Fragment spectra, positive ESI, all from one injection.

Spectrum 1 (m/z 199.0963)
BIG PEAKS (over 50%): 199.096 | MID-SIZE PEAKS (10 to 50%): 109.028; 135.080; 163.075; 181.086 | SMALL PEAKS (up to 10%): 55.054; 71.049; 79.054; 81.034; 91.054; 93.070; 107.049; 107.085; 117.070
C10H15O4+; most likely C10H14O4 as [M+H]+. No structure assigned. Estimated probability 0.93.
Peak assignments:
- 55.054 = C4H7+
- 71.049 = C4H7O+
- 79.054 = C6H7+
- 81.034 = C5H5O+
- 91.054 = C7H7+
- 93.070 = C7H9+
- 107.049 = C7H7O+ (loss of C3H8O3)
- 107.085 = C8H11+ (loss of C2H4O4)
- 109.028 = C6H5O2+ (loss of C4H10O2)
- 117.070 = C9H9+ (loss of CH6O4)
- 135.080 = C9H11O+ (loss of CH2O2 + H2O)
- 163.075 = C10H11O2+ (loss of 2 H2O)
- 181.086 = C10H13O3+ (loss of H2O)
- 199.096 = C10H15O4+ (precursor)

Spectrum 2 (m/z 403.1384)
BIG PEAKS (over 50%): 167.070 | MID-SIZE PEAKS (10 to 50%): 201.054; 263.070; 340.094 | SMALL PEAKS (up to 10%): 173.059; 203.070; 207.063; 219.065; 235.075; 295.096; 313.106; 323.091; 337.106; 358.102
Composition C21H23O8+; not identified further. Estimated probability 0.98.
Peak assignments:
- 167.070 = C9H11O3+
- 173.059 = C11H9O2+
- 201.054 = C12H9O3+
- 203.070 = C12H11O3+
- 219.065 = C12H11O4+
- 235.075 = C16H11O2+
- 295.096 = C18H15O4+
- 313.106 = C18H17O5+ (loss of C3H6O3)
- 323.091 = C19H15O5+ (loss of C2H8O3)
- 340.094 = C19H16O6+•
Structure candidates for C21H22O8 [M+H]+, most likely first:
- COc1cc(C2Oc3c(OC)cc(C=CC(=O)O)cc3C2CO)cc(OC)c1O 20%
- not listed 80%

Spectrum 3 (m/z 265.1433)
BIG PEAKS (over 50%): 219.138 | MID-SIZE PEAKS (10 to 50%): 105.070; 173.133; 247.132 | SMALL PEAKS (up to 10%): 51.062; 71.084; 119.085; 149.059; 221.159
C15H21O4+; most likely C15H20O4 as [M+H]+. No structure assigned. Estimated probability 0.95.
Peak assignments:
- 105.070 = C8H9+
- 119.085 = C9H11+
- 149.059 = C9H9O2+
- 173.133 = C13H17+ (loss of C2H4O4)
- 219.138 = C14H19O2+ (loss of CH2O2)
- 247.132 = C15H19O3+ (loss of H2O)

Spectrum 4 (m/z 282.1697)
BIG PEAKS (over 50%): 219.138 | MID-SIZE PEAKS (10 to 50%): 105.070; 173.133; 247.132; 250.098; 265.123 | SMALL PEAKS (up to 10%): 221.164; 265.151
C15H24NO4+; most likely C15H20O4 as [M+NH4]+. No structure assigned. Estimated probability 0.98.
Peak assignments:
- 105.070 = C8H9+
- 173.133 = C13H17+
- 219.138 = C14H19O2+ (loss of CH5NO2)

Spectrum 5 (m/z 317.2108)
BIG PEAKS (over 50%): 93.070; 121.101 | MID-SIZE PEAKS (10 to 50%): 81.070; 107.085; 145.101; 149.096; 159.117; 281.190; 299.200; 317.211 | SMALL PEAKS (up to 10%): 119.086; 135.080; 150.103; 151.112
Composition C20H29O3+; not identified further. Estimated probability 1.00.
Peak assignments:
- 81.070 = C6H9+
- 93.070 = C7H9+
- 107.085 = C8H11+
- 119.086 = C9H11+
- 121.101 = C9H13+
- 135.080 = C9H11O+
- 145.101 = C11H13+
- 149.096 = C10H13O+
- 151.112 = C10H15O+
- 159.117 = C12H15+
- 281.190 = C20H25O+ (loss of 2 H2O)
- 299.200 = C20H27O2+ (loss of H2O)
- 317.211 = C20H29O3+ (precursor)
Structure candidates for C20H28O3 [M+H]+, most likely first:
- hydroxyretinoate, CC(C=CC1=C(C)C(O)CCC1(C)C)=CC=CC(C)=CC(=O)O 10%
- CC=CCC1=C(C)C(C2(C(=O)O)C(C=C(C)C)C2(C)C)CC1=O 10%
- Cinerin i, CC=CCC1=C(C)C(OC(=O)C2C(C=C(C)C)C2(C)C)CC1=O 6%
- C=CC1(C)CC2CCC3C(C)(C(=O)O)CCCC3(C)C2=CC1=O 6%
- CC(C=CC1=C(C)C(=O)C(O)CC1(C)C)=CC=CC(C)=CCO 4%
- not listed 64%

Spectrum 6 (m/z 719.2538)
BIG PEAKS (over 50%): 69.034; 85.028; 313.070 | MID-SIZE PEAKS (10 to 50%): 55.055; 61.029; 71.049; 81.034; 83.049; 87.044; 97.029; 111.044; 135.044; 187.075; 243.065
Composition C35H43O16+; not identified further. Class: Flavonoids. Estimated probability 0.99.
Peak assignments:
- 55.055 = C4H7+
- 61.029 = C2H5O2+
- 69.034 = C4H5O+
- 71.049 = C4H7O+
- 81.034 = C5H5O+
- 83.049 = C5H7O+
- 85.028 = C4H5O2+
- 87.044 = C4H7O2+
- 97.029 = C5H5O2+
- 111.044 = C6H7O2+
- 135.044 = C8H7O2+
- 187.075 = C12H11O2+
- 243.065 = C14H11O4+
- 313.070 = C17H13O6+

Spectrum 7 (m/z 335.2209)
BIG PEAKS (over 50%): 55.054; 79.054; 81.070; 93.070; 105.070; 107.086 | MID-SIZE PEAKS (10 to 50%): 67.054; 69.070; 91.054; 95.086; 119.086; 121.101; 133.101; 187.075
C20H31O4+; most likely C20H30O4 as [M+H]+. No structure assigned. Class: Prenol lipids. Estimated probability 0.94.
Peak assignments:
- 55.054 = C4H7+
- 67.054 = C5H7+
- 69.070 = C5H9+
- 79.054 = C6H7+
- 81.070 = C6H9+
- 91.054 = C7H7+
- 93.070 = C7H9+
- 95.086 = C7H11+
- 105.070 = C8H9+
- 107.086 = C8H11+
- 119.086 = C9H11+
- 121.101 = C9H13+
- 133.101 = C10H13+

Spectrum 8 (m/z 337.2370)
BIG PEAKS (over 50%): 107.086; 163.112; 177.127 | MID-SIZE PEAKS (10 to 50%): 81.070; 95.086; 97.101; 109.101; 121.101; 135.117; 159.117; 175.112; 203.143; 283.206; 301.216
Composition C20H33O4+; not identified further. Estimated probability 1.00.
Peak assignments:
- 81.070 = C6H9+
- 95.086 = C7H11+
- 97.101 = C7H13+
- 107.086 = C8H11+
- 109.101 = C8H13+
- 121.101 = C9H13+
- 135.117 = C10H15+
- 159.117 = C12H15+
- 163.112 = C11H15O+
- 175.112 = C12H15O+
- 177.127 = C12H17O+
- 203.143 = C14H19O+
- 283.206 = C20H27O+ (loss of 3 H2O)
- 301.216 = C20H29O2+ (loss of 2 H2O)

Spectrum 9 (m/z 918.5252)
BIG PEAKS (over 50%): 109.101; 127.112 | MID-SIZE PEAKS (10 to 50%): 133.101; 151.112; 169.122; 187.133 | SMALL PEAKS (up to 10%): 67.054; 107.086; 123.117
C42H80NO20+; most likely C42H76O20 as [M+NH4]+. No structure assigned. Class: Fatty Acyls. Estimated probability 0.94.
Peak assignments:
- 67.054 = C5H7+
- 107.086 = C8H11+
- 109.101 = C8H13+
- 127.112 = C8H15O+
- 133.101 = C10H13+
- 151.112 = C10H15O+
- 169.122 = C10H17O2+
- 187.133 = C10H19O3+
Structure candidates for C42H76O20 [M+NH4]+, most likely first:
- CCCCCC(O)CC(O)CC(=O)OC(CCCCC)CC(CC(=O)OC(CCCCC)CC(CC(=O)O)OC1OC(CO)C(O)C(O)C1O)OC1OC(CO)C(O)C(O)C1O 21%
- not listed 79%

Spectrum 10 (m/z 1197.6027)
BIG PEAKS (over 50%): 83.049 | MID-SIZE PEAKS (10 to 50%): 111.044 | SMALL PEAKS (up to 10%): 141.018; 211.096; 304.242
Composition C60H93O24+; not identified further. Class: Prenol lipids. Estimated probability 0.98.
Peak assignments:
- 83.049 = C5H7O+
- 111.044 = C6H7O2+
- 211.096 = C11H15O4+
Structure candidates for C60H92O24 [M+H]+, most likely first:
- Bunkankasaponin B, CC=C(C)C(=O)OC1C(C)OC(OC2C(OC(C)=O)C3(CO)C(O)CC4(C)C(=CCC5C6(C)CCC(OC7OC(C(=O)O)C(O)C(O)C7OC7OC(CO)C(O)C(O)C7O)C(C)(CO)C6CCC54C)C3CC2(C)C)C(O)C1OC(=O)C(C)=CC 9%
- CC=C(C)C(=O)OC1C(C)OC(OC2C(OC(C)=O)C3(CO)C(O)CC4(C)C(=CCC5C6(C)CCC(OC7OC(C(=O)O)C(O)C(OO)C7OC7OC(CO)C(O)C(O)C7O)C(C)(C)C6CCC54C)C3CC2(C)C)C(O)C1OC(=O)C(C)=CC 6%
- Bunkankasaponin D, CC=C(C)C(=O)OC1C(C)OC(OC2C(O)C3(COC(C)=O)C(O)CC4(C)C(=CCC5C6(C)CCC(OC7OC(C(=O)O)C(O)C(O)C7OC7OC(CO)C(O)C(O)C7O)C(C)(CO)C6CCC54C)C3CC2(C)C)C(O)C1OC(=O)C(C)=CC 3%
- not listed 82%
